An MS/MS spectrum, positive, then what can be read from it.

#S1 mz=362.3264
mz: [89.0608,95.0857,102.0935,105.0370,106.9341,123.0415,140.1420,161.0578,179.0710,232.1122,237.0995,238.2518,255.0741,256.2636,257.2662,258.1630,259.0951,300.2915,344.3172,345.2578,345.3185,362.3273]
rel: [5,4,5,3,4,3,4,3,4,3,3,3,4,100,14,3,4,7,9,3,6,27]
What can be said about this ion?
The ion is C20H44NO4+. Confidence 0.96. tR 5.0 min.
Assigned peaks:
362.3273 precursor
344.3172 C20H42NO3+ (loss of H2O)
256.2636 C16H34NO+ (loss of C4H10O3)

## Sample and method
Source given for the study: Porites
Acquired on: maXis
Method: maXis QTOF
Dataset: Coral Interface Metabolomics
